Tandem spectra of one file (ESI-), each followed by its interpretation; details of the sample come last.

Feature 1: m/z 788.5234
> 50 %: [281.2491 [C18H33O2-] / 327.2337 [C22H31O2-] / 788.5251 [C45H75NO8P- (precursor)]]
15–50 %: [283.2436 [C21H31-]]
≤ 15 %: [59.0140 [C2H3O2-] / 78.9587 [O3P-] / 140.0123 [C2H7NO4P-] / 196.0382 [C5H11NO5P-] / 229.1959 [C17H25-] / 241.2181 / 279.2329 [C18H31O2-] / 282.2529 / 284.2460 / 300.9550 / 328.2367 / 329.2489 / 478.2945 [C23H45NO7P-] / 728.5235]
Annotation?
Lipid: PE 18:1_22:6 (C45H76NO8P, [M-H]-). Observed at 8.4 min. Energy setting: 28.

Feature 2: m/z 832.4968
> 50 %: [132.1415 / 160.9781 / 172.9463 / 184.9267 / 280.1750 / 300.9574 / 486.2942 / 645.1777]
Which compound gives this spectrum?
Unassigned. Observed at 8.4 min. Energy setting: 28.

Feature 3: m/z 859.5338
> 50 %: [255.2333 [C16H31O2-] / 305.2494 [C20H33O2-] / 859.5356 [C45H80O13P- (precursor)]]
15–50 %: [78.9587 [O3P-] / 152.9960 [C3H6O5P-] / 241.0123 [C6H10O8P-]]
≤ 15 %: [96.9698 [H2O4P-] / 160.9645 / 223.0012 [C6H8O7P-] / 242.0164 / 256.2360 / 259.0235 [C6H12O9P-] / 279.2435 / 297.0400 [C16H9O6-] / 300.9781 / 306.2538 / 315.0490 [C9H16O10P-] / 391.2258 [C19H36O6P-] / 441.2446 / 553.2791 [C25H46O11P-] / 571.2888 / 605.8377]
What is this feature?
Level 3: PI 16:0_20:3 | C45H81O13P | [M-H]-. Observed at 8.4 min. Energy setting: 28.

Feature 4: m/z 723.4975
> 50 %: [255.2332 [C16H31O2-] / 303.2337 [C20H31O2-] / 723.4984 [C41H72O8P- (precursor)]]
≤ 15 %: [59.0141 / 78.9587 [O3P-] / 94.1291 / 125.0013 [C2H6O4P-] / 181.0275 [C5H10O5P-] / 205.1957 / 241.2178 / 256.2372 / 259.2420 / 300.9562 / 304.2369 / 359.0083 / 419.2539 / 437.2675 [C21H42O7P-]]
What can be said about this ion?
The ion is C41H72O8P-. Observed at 8.4 min. Energy setting: 28.

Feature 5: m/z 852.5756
> 50 %: [303.2337 [C20H31O2-] / 792.5563 [C45H79NO8P-]]
15–50 %: [281.2491 [C18H33O2-] / 329.2494 [C22H33O2-] / 793.5609]
≤ 15 %: [78.9588 / 88.0616 / 168.0431 [C4H11NO4P-] / 224.0703 [C7H15NO5P-] / 255.2331 [C16H31O2-] / 259.2436 [C19H31-] / 282.2521 / 300.9593 / 304.2372 / 506.3265 / 852.5749 [C47H83NO10P- (precursor)]]
Identity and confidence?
phosphatidylcholine; PC 18:1_20:4; C46H82NO8P; [M+HCOO]-. Observed at 8.4 min. Energy setting: 28.

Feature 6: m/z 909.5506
> 50 %: [283.2664 / 909.5515 [C49H82O13P- (precursor)]]
15–50 %: [78.9587 [O3P-] / 152.9962 [C3H6O5P-] / 241.0121 [C6H10O8P-]]
≤ 15 %: [96.9698 [H2O4P-] / 101.0614 [C5H9O2-] / 223.0015 [C6H8O7P-] / 229.1956 / 259.0219 [C6H12O9P-] / 284.2708 / 297.0385 [C9H14O9P-] / 300.9701 / 315.0497 / 327.2336 [C22H31O2-] / 419.2579 [C21H40O6P-] / 581.3100 [C27H50O11P-] / 599.3204 / 625.2789]
What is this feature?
Level 3: PI 18:0_22:6 | C49H83O13P | [M-H]-. Observed at 8.4 min. Energy setting: 28.

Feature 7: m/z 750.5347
> 50 %: [227.2020 [C14H27O2-] / 255.2332 [C16H31O2-] / 690.5081 [C37H73NO8P-]]
15–50 %: [303.2336 [C20H31O2-]]
≤ 15 %: [78.9586 [O3P-] / 168.0433 [C4H11NO4P-] / 217.2557 / 224.0702 [C7H15NO5P-] / 228.2050 / 255.2778 / 256.2354 / 267.2320 / 281.2484 [C18H33O2-] / 282.2520 / 301.2169 / 304.2370 / 691.5107]
Annotation?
Ion C39H77NO10P-, likely [M+HCOO]- of C38H76NO8P; structure open. Likely class: Glycerophospholipids. Observed at 8.4 min. Energy setting: 28.

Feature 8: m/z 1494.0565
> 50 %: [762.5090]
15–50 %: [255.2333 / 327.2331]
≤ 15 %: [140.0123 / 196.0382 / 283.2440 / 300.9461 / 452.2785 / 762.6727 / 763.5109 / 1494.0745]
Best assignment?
Unassigned. Observed at 8.5 min. Energy setting: 28.

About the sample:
Sample origin: Mus musculus
Instrument: Thermo Q Exactive HF hybrid Orbitrap
Study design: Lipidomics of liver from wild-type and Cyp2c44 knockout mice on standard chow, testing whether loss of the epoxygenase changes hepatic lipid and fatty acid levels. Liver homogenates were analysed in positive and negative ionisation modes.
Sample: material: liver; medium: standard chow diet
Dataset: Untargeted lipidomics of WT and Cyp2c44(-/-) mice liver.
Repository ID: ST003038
